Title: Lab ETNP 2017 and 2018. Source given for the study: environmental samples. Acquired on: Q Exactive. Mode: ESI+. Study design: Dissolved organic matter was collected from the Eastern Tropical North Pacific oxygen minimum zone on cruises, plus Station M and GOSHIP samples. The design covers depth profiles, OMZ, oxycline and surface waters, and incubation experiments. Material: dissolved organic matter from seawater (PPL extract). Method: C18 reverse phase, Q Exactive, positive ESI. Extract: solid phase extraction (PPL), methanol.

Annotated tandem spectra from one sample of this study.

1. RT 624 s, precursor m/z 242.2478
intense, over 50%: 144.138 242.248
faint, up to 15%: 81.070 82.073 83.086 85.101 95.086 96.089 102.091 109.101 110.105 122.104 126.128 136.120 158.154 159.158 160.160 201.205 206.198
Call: Likely formula C15H31NO ([M+H]+, ion C15H32NO+). Confidence 0.99.
Annotated peaks: m/z 144.138 C8H18NO+; m/z 242.248 precursor

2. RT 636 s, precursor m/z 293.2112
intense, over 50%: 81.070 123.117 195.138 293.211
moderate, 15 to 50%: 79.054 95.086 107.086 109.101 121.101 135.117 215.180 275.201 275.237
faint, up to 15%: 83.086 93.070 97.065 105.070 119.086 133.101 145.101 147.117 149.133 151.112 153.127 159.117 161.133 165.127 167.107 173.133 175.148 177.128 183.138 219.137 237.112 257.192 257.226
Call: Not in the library, but it fragments like 1-methyl-4-(6-methylhept-5-en-2-yl)-2,3-dioxabicyclo[2.2.2]oct-5-ene (CC(C)=CCCC(C)C12C=CC(C)(CC1)OO2) offset by +56.0262 = +C3H4O. That gives C18H28O3 ([M+H]+). Treat the relationship as a lead only.
Annotated peaks: m/z 79.054 C6H7+; m/z 81.070 C6H9+; m/z 83.086 C6H11+; m/z 93.070 C7H9+; m/z 95.086 C7H11+; m/z 97.065 C6H9O+; m/z 105.070 C8H9+; m/z 107.086 C8H11+; m/z 109.101 C8H13+; m/z 119.086 C9H11+; m/z 121.101 C9H13+; m/z 123.117 C9H15+; m/z 133.101 C10H13+; m/z 135.117 C10H15+; m/z 145.101 C11H13+; m/z 147.117 C11H15+; m/z 149.133 C11H17+; m/z 151.112 C10H15O+; m/z 153.127 C10H17O+; m/z 159.117 C12H15+; m/z 161.133 C12H17+; m/z 165.127 C11H17O+; m/z 167.107 C10H15O2+; m/z 175.148 C13H19+; m/z 177.128 C12H17O+; m/z 195.138 C12H19O2+; m/z 219.137 C14H19O2+; m/z 275.201 C18H27O2+; m/z 293.211 precursor

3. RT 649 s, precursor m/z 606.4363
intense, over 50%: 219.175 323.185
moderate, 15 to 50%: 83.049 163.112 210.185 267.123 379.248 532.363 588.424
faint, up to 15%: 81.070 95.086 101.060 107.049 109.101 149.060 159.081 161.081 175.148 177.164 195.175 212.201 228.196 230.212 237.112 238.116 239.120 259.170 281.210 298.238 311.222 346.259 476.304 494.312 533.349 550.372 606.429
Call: Likely formula C35H59NO7 ([M+H]+, ion C35H60NO7+). Confidence 0.79.
Annotated peaks: m/z 83.049 C5H7O+; m/z 95.086 C7H11+; m/z 101.060 C5H9O2+; m/z 107.049 C7H7O+; m/z 149.060 C9H9O2+; m/z 159.081 C11H11O+; m/z 161.081 C7H13O4+; m/z 163.112 C11H15O+; m/z 175.148 C13H19+; m/z 177.164 C13H21+; m/z 210.185 C13H24NO+; m/z 219.175 C15H23O+; m/z 228.196 C13H26NO2+; m/z 230.212 C13H28NO2+; m/z 237.112 C13H17O4+; m/z 267.123 C14H19O5+; m/z 298.238 C17H32NO3+; m/z 311.222 C18H31O4+; m/z 323.185 C18H27O5+; m/z 379.248 C22H35O5+; m/z 532.363 C31H50NO6+; m/z 533.349 C31H49O7+

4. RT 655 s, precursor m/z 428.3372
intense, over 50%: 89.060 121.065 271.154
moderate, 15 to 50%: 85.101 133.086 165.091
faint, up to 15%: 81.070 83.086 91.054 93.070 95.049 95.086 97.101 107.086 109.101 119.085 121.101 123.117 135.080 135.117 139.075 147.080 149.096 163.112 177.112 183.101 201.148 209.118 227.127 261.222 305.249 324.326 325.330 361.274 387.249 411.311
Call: Likely formula C24H42O5 ([M+NH4]+, ion C24H46NO5+). Confidence 0.96.
Annotated peaks: m/z 81.070 C6H9+; m/z 85.101 C6H13+; m/z 93.070 C7H9+; m/z 95.086 C7H11+; m/z 109.101 C8H13+; m/z 121.065 C8H9O+; m/z 147.080 C10H11O+; m/z 165.091 C10H13O2+; m/z 201.148 C11H21O3+; m/z 209.118 C12H17O3+; m/z 271.154 C14H23O5+; m/z 411.311 C24H43O5+

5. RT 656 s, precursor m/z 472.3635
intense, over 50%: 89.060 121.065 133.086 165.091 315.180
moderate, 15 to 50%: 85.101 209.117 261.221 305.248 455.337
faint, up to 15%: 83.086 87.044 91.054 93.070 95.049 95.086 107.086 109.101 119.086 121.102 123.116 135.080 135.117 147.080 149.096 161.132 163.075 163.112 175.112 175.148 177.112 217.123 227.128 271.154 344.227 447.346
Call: Ion formula C26H50NO6+; adduct and structure open. Confidence 1.00.
Annotated peaks: m/z 85.101 C6H13+; m/z 87.044 C4H7O2+; m/z 93.070 C7H9+; m/z 95.086 C7H11+; m/z 109.101 C8H13+; m/z 121.065 C8H9O+; m/z 121.102 C9H13+; m/z 135.080 C9H11O+; m/z 147.080 C10H11O+; m/z 163.112 C11H15O+; m/z 165.091 C10H13O2+; m/z 175.112 C12H15O+; m/z 209.117 C12H17O3+; m/z 217.123 C14H17O2+; m/z 227.128 C12H19O4+; m/z 271.154 C14H23O5+; m/z 315.180 C16H27O6+; m/z 455.337 C26H47O6+

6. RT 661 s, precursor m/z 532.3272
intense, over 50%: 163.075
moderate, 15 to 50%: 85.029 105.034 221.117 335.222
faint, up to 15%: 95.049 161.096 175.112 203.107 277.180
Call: Ion formula C30H46NO7+; adduct and structure open. Confidence 0.98.
Annotated peaks: m/z 85.029 C4H5O2+; m/z 105.034 C7H5O+; m/z 163.075 C10H11O2+; m/z 175.112 C12H15O+; m/z 221.117 C13H17O3+; m/z 335.222 C20H31O4+

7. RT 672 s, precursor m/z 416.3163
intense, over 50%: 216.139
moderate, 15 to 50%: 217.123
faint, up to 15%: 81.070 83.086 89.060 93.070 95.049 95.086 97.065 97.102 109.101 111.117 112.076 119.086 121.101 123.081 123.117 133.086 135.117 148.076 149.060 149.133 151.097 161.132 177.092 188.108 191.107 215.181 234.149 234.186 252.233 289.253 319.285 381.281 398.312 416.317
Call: Ion formula C26H42NO3+; adduct and structure open. Confidence 0.98.
Annotated peaks: m/z 81.070 C6H9+; m/z 95.049 C6H7O+; m/z 95.086 C7H11+; m/z 109.101 C8H13+; m/z 119.086 C9H11+; m/z 121.101 C9H13+; m/z 123.117 C9H15+; m/z 148.076 C9H10NO+; m/z 149.060 C9H9O2+; m/z 161.132 C12H17+; m/z 177.092 C11H13O2+; m/z 188.108 C12H14NO+; m/z 191.107 C12H15O2+; m/z 216.139 C14H18NO+; m/z 217.123 C14H17O2+; m/z 234.149 C14H20NO2+; m/z 234.186 C15H24NO+; m/z 252.233 C16H30NO+; m/z 416.317 precursor

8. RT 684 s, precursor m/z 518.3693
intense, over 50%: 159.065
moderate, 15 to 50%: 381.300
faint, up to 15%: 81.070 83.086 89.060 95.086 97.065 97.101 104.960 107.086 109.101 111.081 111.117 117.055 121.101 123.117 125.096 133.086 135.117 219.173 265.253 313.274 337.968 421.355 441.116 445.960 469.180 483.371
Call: Likely formula C27H48O8 ([M+NH4]+, ion C27H52NO8+). Confidence 0.98.
Annotated peaks: m/z 81.070 C6H9+; m/z 83.086 C6H11+; m/z 95.086 C7H11+; m/z 97.101 C7H13+; m/z 109.101 C8H13+; m/z 121.101 C9H13+; m/z 135.117 C10H15+; m/z 159.065 C7H11O4+; m/z 265.253 C18H33O+; m/z 313.274 C19H37O3+; m/z 381.300 C23H41O4+
Possible structures for C27H48O8 [M+NH4]+ (probability): 2,3-diacetyloxypropyl 12-acetyloxyoctadecanoate, CCCCCCC(CCCCCCCCCCC(=O)OCC(COC(C)=O)OC(C)=O)OC(C)=O (0.45); 1,3-diacetyloxypropan-2-yl 12-acetyloxyoctadecanoate, CCCCCCC(CCCCCCCCCCC(=O)OC(COC(C)=O)COC(C)=O)OC(C)=O (0.07); CCCCCCCC(CCCCCCCCCC(=O)OCC(COC(C)=O)OC(C)=O)OC(C)=O (0.06); 2,3-diacetyloxypropyl 9-acetyloxyoctadecanoate, CCCCCCCCCC(CCCCCCCC(=O)OCC(COC(C)=O)OC(C)=O)OC(C)=O (0.04); 1,3-diacetyloxypropan-2-yl 10-acetyloxyoctadecanoate, CCCCCCCCC(CCCCCCCCC(=O)OC(COC(C)=O)COC(C)=O)OC(C)=O (0.03); something else (0.35)

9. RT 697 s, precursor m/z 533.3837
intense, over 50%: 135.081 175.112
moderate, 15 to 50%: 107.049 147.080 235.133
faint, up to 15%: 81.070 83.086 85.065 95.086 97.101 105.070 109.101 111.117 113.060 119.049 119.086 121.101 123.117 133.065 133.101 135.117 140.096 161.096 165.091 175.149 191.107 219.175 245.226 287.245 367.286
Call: Tentative composition C32H53O6+. Confidence 0.79.
Annotated peaks: m/z 81.070 C6H9+; m/z 83.086 C6H11+; m/z 95.086 C7H11+; m/z 97.101 C7H13+; m/z 107.049 C7H7O+; m/z 109.101 C8H13+; m/z 111.117 C8H15+; m/z 113.060 C6H9O2+; m/z 119.049 C8H7O+; m/z 133.065 C9H9O+; m/z 133.101 C10H13+; m/z 135.081 C9H11O+; m/z 147.080 C10H11O+; m/z 161.096 C11H13O+; m/z 165.091 C10H13O2+; m/z 175.112 C12H15O+; m/z 235.133 C14H19O3+; m/z 367.286 C22H39O4+

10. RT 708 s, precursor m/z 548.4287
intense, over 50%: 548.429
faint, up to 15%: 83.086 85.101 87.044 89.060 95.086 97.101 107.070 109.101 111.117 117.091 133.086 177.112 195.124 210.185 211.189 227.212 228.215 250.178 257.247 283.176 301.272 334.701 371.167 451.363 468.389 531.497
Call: Likely formula C31H59NO5 ([M+Na]+, ion C31H59NNaO5+). This ion alone may not settle the call. Confidence 0.91.
Annotated peaks: m/z 83.086 C6H11+; m/z 85.101 C6H13+; m/z 95.086 C7H11+; m/z 97.101 C7H13+; m/z 107.070 C4H11O3+; m/z 111.117 C8H15+; m/z 117.091 C6H13O2+; m/z 210.185 C13H24NO+; m/z 250.178 C13H25NNaO2+; m/z 257.247 C16H33O2+; m/z 548.429 precursor
